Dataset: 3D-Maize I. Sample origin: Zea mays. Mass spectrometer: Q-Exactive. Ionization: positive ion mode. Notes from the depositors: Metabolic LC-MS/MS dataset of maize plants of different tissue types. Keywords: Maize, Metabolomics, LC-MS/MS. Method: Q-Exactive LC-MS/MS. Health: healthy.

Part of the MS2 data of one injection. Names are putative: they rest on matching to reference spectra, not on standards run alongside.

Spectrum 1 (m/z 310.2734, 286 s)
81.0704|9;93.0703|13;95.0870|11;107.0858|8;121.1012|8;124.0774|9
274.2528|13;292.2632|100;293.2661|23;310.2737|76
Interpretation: The ion is C19H36NO2+.
Annotated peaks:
- 81.0704: C6H9+
- 93.0703: C7H9+
- 107.0858: C8H11+
- 274.2528: C19H32N+ loss of 2 H2O
- 292.2632: C19H34NO+ loss of H2O
- 310.2737: precursor

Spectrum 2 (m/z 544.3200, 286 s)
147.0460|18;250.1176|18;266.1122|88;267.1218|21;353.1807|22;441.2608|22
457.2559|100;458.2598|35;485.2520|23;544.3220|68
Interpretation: Unassigned.

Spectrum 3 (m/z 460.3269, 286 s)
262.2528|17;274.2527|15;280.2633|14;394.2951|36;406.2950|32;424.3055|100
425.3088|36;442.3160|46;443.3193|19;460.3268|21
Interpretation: The ion is C24H46NO7+.
Annotated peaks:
- 262.2528: C18H32N+
- 280.2633: C18H34NO+
- 394.2951: C23H40NO4+ loss of CH6O3
- 406.2950: C24H40NO4+ loss of 3 H2O
- 424.3055: C24H42NO5+ loss of 2 H2O
- 442.3160: C24H44NO6+ loss of H2O
- 460.3268: precursor

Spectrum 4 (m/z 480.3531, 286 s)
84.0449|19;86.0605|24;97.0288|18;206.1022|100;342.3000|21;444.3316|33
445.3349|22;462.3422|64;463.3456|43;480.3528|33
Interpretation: C24H50NO8+; most likely C24H49NO8 as [M+H]+. No structure assigned.
Annotated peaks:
- 84.0449: C4H6NO+
- 86.0605: C4H8NO+
- 97.0288: C5H5O2+
- 206.1022: C8H16NO5+
- 342.3000: C20H40NO3+
- 444.3316: C24H46NO6+ loss of 2 H2O
- 462.3422: C24H48NO7+ loss of H2O
- 480.3528: precursor

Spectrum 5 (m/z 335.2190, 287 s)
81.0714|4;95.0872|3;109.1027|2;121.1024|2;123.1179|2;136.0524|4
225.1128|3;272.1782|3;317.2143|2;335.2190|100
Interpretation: Unassigned.

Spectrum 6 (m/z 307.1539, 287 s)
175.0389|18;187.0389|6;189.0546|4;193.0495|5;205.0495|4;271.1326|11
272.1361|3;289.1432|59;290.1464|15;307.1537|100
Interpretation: The ion is C17H23O5+.
Annotated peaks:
- 175.0389: C10H7O3+
- 189.0546: C11H9O3+
- 193.0495: C10H9O4+
- 205.0495: C11H9O4+
- 271.1326: C17H19O3+ loss of 2 H2O
- 289.1432: C17H21O4+ loss of H2O
- 307.1537: precursor

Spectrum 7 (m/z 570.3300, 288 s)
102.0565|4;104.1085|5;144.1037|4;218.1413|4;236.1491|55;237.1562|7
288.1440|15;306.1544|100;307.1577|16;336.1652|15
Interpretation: Not annotated.

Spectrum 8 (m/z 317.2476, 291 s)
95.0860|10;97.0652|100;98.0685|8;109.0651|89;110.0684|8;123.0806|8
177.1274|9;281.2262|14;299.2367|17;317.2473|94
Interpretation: C21H33O2+; most likely C21H32O2 as [M+H]+. No structure assigned.
Annotated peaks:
- 95.0860: C7H11+
- 97.0652: C6H9O+
- 109.0651: C7H9O+
- 123.0806: C8H11O+
- 177.1274: C12H17O+
- 281.2262: C21H29+ loss of 2 H2O
- 299.2367: C21H31O+ loss of H2O
- 317.2473: precursor
Possible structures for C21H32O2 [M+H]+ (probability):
- 41% 20-hydroxypregn-4-en-3-one, CC(O)C1CCC2C3CCC4=CC(=O)CCC4(C)C3CCC12C
- 7% Calusterone, CC1CC2=CC(=O)CCC2(C)C2CCC3(C)C(CCC3(C)O)C12
- 4% CC1CC2=CC(=O)CCC2(C)C2CCC3(C)C(O)CCC3C12C
- 48% something else

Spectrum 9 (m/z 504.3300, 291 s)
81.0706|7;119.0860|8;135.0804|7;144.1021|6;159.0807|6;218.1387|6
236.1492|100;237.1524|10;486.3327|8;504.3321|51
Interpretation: The ion is C29H46NO6+.
Annotated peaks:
- 81.0706: C6H9+
- 119.0860: C9H11+
- 135.0804: C9H11O+
- 144.1021: C7H14NO2+
- 159.0807: C11H11O+
- 218.1387: C10H20NO4+
- 236.1492: C10H22NO5+
- 504.3321: precursor

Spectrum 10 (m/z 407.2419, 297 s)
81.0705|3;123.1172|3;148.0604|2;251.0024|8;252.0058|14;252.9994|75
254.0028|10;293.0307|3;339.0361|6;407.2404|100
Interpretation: No confident match or formula.

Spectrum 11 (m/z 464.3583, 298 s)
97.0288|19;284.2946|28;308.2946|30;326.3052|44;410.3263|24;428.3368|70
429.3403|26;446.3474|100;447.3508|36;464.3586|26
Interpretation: C24H50NO7+; most likely C24H49NO7 as [M+H]+. No structure assigned.
Annotated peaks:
- 97.0288: C5H5O2+
- 284.2946: C18H38NO+
- 326.3052: C20H40NO2+
- 410.3263: C24H44NO4+ loss of 3 H2O
- 428.3368: C24H46NO5+ loss of 2 H2O
- 446.3474: C24H48NO6+ loss of H2O
- 464.3586: precursor

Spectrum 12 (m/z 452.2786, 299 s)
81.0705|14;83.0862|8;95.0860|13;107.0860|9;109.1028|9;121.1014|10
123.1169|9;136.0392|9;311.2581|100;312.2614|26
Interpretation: Level 3: LPE 16:1 | C21H42NO7P | [M+H]+.
Annotated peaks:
- 81.0705: C6H9+
- 83.0862: C6H11+
- 95.0860: C7H11+
- 107.0860: C8H11+
- 136.0392: C7H6NO2+
- 311.2581: C19H35O3+

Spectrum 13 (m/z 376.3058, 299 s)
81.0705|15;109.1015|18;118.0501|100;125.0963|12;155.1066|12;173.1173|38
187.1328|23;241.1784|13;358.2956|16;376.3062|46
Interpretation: The ion is C20H42NO5+.
Annotated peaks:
- 81.0705: C6H9+
- 109.1015: C8H13+
- 118.0501: C4H8NO3+
- 125.0963: C8H13O+
- 155.1066: C9H15O2+
- 173.1173: C9H17O3+
- 187.1328: C10H19O3+
- 358.2956: C20H40NO4+ loss of H2O
- 376.3062: precursor

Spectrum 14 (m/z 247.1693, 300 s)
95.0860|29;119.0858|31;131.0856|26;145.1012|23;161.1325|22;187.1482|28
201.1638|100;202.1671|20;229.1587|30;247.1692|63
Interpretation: The ion is C16H23O2+.
Annotated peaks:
- 95.0860: C7H11+
- 119.0858: C9H11+
- 131.0856: C10H11+
- 145.1012: C11H13+
- 161.1325: C12H17+ loss of C4H6O2
- 187.1482: C14H19+ loss of C2H4O2
- 201.1638: C15H21+ loss of CH2O2
- 229.1587: C16H21O+ loss of H2O
- 247.1692: precursor

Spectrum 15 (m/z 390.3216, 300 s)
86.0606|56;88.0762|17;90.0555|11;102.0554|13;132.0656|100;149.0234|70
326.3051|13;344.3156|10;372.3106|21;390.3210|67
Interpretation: C21H44NO5+; most likely C21H43NO5 as [M+H]+. No structure assigned.
Annotated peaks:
- 86.0606: C4H8NO+
- 88.0762: C4H10NO+
- 90.0555: C3H8NO2+
- 102.0554: C4H8NO2+
- 132.0656: C5H10NO3+
- 326.3051: C20H40NO2+ loss of CH2O2 + H2O
- 344.3156: C20H42NO3+ loss of CH2O2
- 372.3106: C21H42NO4+ loss of H2O
- 390.3210: precursor
Possible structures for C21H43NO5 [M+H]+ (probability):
- 18% CCCCCCCCCCCCCCC(O)C(O)C(CO)NC(C)C(=O)O (in silico)
- 82% something else

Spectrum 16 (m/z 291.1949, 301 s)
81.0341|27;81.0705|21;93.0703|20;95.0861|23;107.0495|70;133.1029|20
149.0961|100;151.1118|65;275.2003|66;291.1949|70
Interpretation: The ion is C18H27O3+.
Annotated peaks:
- 81.0341: C5H5O+
- 81.0705: C6H9+
- 93.0703: C7H9+
- 95.0861: C7H11+
- 107.0495: C7H7O+
- 149.0961: C10H13O+
- 151.1118: C10H15O+
- 291.1949: precursor

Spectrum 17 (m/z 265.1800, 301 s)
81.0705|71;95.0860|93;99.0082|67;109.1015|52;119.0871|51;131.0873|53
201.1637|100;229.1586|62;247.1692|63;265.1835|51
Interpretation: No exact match. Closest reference: 12,15-dihydroxy-7-methyl-8-oxabicyclo[11.3.0]hexadeca-2,10-dien-9-one, CC1CCCC=CC2CC(O)CC2C(O)C=CC(=O)O1 ([M+H-H2O]+ 263.1642), shifted by +2.0157 (+H2). Ion formula C16H25O3+. Most simply two more hydrogens (a reduced form), position undetermined. The formula is firmer than the structure.
Annotated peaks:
- 81.0705: C6H9+
- 95.0860: C7H11+
- 109.1015: C8H13+
- 201.1637: C15H21+ loss of CH2O2 + H2O
- 229.1586: C16H21O+ loss of 2 H2O
- 247.1692: C16H23O2+ loss of H2O
- 265.1835: precursor

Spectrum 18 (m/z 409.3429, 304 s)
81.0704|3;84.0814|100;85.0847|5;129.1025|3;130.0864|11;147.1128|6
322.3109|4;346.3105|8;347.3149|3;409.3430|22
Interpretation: C24H45N2O3+; most likely C24H44N2O3 as [M+H]+. No structure assigned.
Annotated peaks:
- 84.0814: C5H10N+
- 130.0864: C6H12NO2+
- 147.1128: C6H15N2O2+
- 322.3109: C21H40NO+ loss of C3H5NO2
- 346.3105: C23H40NO+ loss of CH5NO2
- 409.3430: precursor

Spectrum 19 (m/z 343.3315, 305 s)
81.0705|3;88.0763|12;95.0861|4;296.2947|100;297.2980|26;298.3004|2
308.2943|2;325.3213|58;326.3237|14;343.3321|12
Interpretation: C20H43N2O2+; most likely C20H42N2O2 as [M+H]+. No structure assigned.
Annotated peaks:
- 88.0763: C4H10NO+
- 296.2947: C19H38NO+ loss of CH5NO
- 325.3213: C20H41N2O+ loss of H2O
- 343.3321: precursor

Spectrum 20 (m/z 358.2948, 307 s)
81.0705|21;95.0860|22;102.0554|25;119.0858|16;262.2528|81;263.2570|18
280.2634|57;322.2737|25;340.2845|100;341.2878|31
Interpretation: The ion is C20H40NO4+.
Annotated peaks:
- 81.0705: C6H9+
- 95.0860: C7H11+
- 102.0554: C4H8NO2+
- 119.0858: C9H11+
- 262.2528: C18H32N+ loss of C2H8O4
- 280.2634: C18H34NO+ loss of C2H6O3
- 322.2737: C20H36NO2+ loss of 2 H2O
- 340.2845: C20H38NO3+ loss of H2O

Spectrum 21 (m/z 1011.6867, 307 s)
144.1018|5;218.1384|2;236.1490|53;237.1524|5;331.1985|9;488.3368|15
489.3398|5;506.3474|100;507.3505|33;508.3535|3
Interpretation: The ion is C58H95N2O12+.
Annotated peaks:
- 144.1018: C7H14NO2+
- 236.1490: C10H22NO5+
- 488.3368: C29H46NO5+
- 506.3474: C29H48NO6+

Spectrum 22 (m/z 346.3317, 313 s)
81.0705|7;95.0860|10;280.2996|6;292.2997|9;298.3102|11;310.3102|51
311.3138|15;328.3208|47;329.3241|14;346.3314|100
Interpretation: C20H44NO3+; most likely C20H43NO3 as [M+H]+. No structure assigned.
Annotated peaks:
- 81.0705: C6H9+
- 95.0860: C7H11+
- 280.2996: C19H38N+ loss of CH6O3
- 292.2997: C20H38N+ loss of 3 H2O
- 298.3102: C19H40NO+ loss of CH4O2
- 310.3102: C20H40NO+ loss of 2 H2O
- 328.3208: C20H42NO2+ loss of H2O
- 346.3314: precursor

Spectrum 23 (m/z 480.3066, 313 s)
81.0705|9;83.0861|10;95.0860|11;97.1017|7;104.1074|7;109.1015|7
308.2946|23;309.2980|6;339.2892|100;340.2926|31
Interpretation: Level 3: LPE 18:1 | C23H46NO7P | [M+H]+. Double-bond position and branching are not determined.
Annotated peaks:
- 81.0705: C6H9+
- 83.0861: C6H11+
- 95.0860: C7H11+
- 97.1017: C7H13+
- 109.1015: C8H13+
- 308.2946: C20H38NO+
- 339.2892: C21H39O3+

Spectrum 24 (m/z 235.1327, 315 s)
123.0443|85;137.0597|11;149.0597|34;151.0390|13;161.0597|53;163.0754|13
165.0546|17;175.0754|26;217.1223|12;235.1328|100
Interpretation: The ion is C14H19O3+.
Annotated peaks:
- 123.0443: C7H7O2+
- 137.0597: C8H9O2+ loss of C6H10O
- 149.0597: C9H9O2+ loss of C5H10O
- 151.0390: C8H7O3+ loss of C6H12
- 161.0597: C10H9O2+ loss of C4H10O
- 163.0754: C10H11O2+ loss of C4H8O
- 165.0546: C9H9O3+ loss of C5H10
- 175.0754: C11H11O2+ loss of C3H8O
- 217.1223: C14H17O2+ loss of H2O
- 235.1328: precursor

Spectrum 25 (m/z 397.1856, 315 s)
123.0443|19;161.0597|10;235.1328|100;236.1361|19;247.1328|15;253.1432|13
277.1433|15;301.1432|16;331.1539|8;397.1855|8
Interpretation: The ion is C20H29O8+.
Annotated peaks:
- 123.0443: C7H7O2+
- 161.0597: C10H9O2+
- 235.1328: C14H19O3+
- 247.1328: C15H19O3+
- 253.1432: C14H21O4+
- 277.1433: C16H21O4+
- 301.1432: C18H21O4+ loss of C2H8O4
- 331.1539: C19H23O5+ loss of CH6O3
- 397.1855: precursor

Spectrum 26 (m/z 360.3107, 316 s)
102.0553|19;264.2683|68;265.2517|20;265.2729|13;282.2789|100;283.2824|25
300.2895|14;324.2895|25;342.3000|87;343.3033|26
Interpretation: [M+H]+ of C20H41NO4. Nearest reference: Cer 20:0;O3; the fit is partial.
Annotated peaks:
- 102.0553: C4H8NO2+
- 264.2683: C18H34N+ loss of C2H8O4
- 282.2789: C18H36NO+ loss of C2H6O3
- 300.2895: C18H38NO2+ loss of C2H4O2
- 324.2895: C20H38NO2+ loss of 2 H2O
- 342.3000: C20H40NO3+ loss of H2O

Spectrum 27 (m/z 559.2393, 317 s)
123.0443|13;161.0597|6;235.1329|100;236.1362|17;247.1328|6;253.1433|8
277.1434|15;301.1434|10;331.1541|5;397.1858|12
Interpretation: The ion is C26H39O13+.
Annotated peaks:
- 123.0443: C7H7O2+
- 161.0597: C10H9O2+
- 235.1329: C14H19O3+
- 247.1328: C15H19O3+
- 253.1433: C14H21O4+
- 277.1434: C16H21O4+
- 301.1434: C18H21O4+
- 331.1541: C19H23O5+
- 397.1858: C20H29O8+

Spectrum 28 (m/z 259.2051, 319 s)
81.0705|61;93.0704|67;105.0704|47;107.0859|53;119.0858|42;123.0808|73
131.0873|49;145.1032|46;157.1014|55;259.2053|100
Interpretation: The ion is C18H27O+.
Annotated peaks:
- 81.0705: C6H9+
- 93.0704: C7H9+
- 105.0704: C8H9+
- 107.0859: C8H11+
- 119.0858: C9H11+
- 123.0808: C8H11O+
- 157.1014: C12H13+
- 259.2053: precursor

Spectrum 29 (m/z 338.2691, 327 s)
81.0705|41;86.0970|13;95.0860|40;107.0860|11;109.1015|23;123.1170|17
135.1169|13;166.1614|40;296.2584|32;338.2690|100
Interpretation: The ion is C20H36NO3+.
Annotated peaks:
- 81.0705: C6H9+
- 86.0970: C5H12N+
- 95.0860: C7H11+
- 107.0860: C8H11+
- 109.1015: C8H13+
- 135.1169: C10H15+
- 296.2584: C18H34NO2+ loss of C2H2O
- 338.2690: precursor

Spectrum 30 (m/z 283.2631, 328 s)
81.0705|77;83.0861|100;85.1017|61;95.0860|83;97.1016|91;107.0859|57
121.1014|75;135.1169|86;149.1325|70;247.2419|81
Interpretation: The ion is C18H35O2+.
Annotated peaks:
- 81.0705: C6H9+
- 83.0861: C6H11+
- 85.1017: C6H13+
- 95.0860: C7H11+
- 97.1016: C7H13+
- 107.0859: C8H11+
- 135.1169: C10H15+
- 149.1325: C11H17+
- 247.2419: C18H31+ loss of 2 H2O

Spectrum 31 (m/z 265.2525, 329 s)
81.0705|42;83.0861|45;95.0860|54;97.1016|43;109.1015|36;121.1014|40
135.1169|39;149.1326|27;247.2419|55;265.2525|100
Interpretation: The ion is C18H33O+.
Annotated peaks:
- 81.0705: C6H9+
- 83.0861: C6H11+
- 95.0860: C7H11+
- 97.1016: C7H13+
- 109.1015: C8H13+
- 135.1169: C10H15+
- 149.1326: C11H17+
- 247.2419: C18H31+ loss of H2O
- 265.2525: precursor

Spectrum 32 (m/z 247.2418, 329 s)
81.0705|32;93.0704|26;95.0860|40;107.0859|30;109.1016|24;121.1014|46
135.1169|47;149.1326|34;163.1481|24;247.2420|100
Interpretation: The ion is C18H31+.
Annotated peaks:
- 81.0705: C6H9+
- 93.0704: C7H9+
- 95.0860: C7H11+
- 107.0859: C8H11+
- 109.1016: C8H13+
- 135.1169: C10H15+
- 149.1326: C11H17+ loss of C7H14
- 163.1481: C12H19+ loss of C6H12
- 247.2420: precursor

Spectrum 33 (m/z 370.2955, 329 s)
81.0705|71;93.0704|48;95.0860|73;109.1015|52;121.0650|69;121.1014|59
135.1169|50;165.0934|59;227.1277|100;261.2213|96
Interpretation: The ion is C21H40NO4+.
Annotated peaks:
- 81.0705: C6H9+
- 93.0704: C7H9+
- 95.0860: C7H11+
- 109.1015: C8H13+
- 121.0650: C8H9O+
- 135.1169: C10H15+
- 227.1277: C12H19O4+
- 261.2213: C18H29O+

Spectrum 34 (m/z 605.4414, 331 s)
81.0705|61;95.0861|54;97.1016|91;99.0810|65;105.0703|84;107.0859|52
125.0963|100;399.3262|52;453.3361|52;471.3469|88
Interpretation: C36H61O7+; most likely C36H60O7 as [M+H]+. No structure assigned.
Annotated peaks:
- 81.0705: C6H9+
- 95.0861: C7H11+
- 97.1016: C7H13+
- 99.0810: C6H11O+
- 105.0703: C8H9+
- 107.0859: C8H11+
- 125.0963: C8H13O+
- 399.3262: C27H43O2+
- 471.3469: C30H47O4+

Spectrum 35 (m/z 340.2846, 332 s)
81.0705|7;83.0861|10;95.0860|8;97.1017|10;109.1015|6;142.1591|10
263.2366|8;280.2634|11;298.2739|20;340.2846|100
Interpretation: The ion is C20H38NO3+.
Annotated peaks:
- 81.0705: C6H9+
- 83.0861: C6H11+
- 95.0860: C7H11+
- 97.1017: C7H13+
- 109.1015: C8H13+
- 142.1591: C9H20N+
- 263.2366: C18H31O+ loss of C2H7NO2
- 280.2634: C18H34NO+ loss of C2H4O2
- 298.2739: C18H36NO2+ loss of C2H2O
- 340.2846: precursor

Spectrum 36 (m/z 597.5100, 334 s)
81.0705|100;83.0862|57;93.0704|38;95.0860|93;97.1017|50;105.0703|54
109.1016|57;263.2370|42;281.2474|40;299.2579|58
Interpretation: The ion is C36H69O6+.
Annotated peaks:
- 81.0705: C6H9+
- 83.0862: C6H11+
- 93.0704: C7H9+
- 95.0860: C7H11+
- 97.1017: C7H13+
- 105.0703: C8H9+
- 109.1016: C8H13+
- 263.2370: C18H31O+
- 281.2474: C18H33O2+
- 299.2579: C18H35O3+

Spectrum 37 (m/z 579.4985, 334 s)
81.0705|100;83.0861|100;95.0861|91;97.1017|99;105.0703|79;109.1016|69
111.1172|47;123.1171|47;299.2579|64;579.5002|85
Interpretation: The ion is C36H67O5+. This ion alone may not settle the call.
Annotated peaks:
- 81.0705: C6H9+
- 83.0861: C6H11+
- 95.0861: C7H11+
- 97.1017: C7H13+
- 105.0703: C8H9+
- 109.1016: C8H13+
- 111.1172: C8H15+
- 299.2579: C18H35O3+
- 579.5002: precursor

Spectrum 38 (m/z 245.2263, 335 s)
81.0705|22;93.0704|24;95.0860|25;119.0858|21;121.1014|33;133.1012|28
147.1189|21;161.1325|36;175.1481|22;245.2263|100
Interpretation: The ion is C18H29+.
Annotated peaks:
- 81.0705: C6H9+
- 93.0704: C7H9+
- 95.0860: C7H11+
- 119.0858: C9H11+
- 133.1012: C10H13+
- 161.1325: C12H17+ loss of C6H12
- 175.1481: C13H19+ loss of C5H10
- 245.2263: precursor
Possible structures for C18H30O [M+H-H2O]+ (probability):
- 44% octadeca-7,9,12,15-tetraen-6-ol, CCC=CCC=CCC=CC=CC(O)CCCCC
- 6% octadeca-3,6,10,12-tetraen-9-ol, CCC=CCC=CCC(O)C=CC=CCCCCC
- 4% octadeca-4,6,9,12-tetraen-3-ol, CCCCCC=CCC=CCC=CC=CC(O)CC
- 46% something else
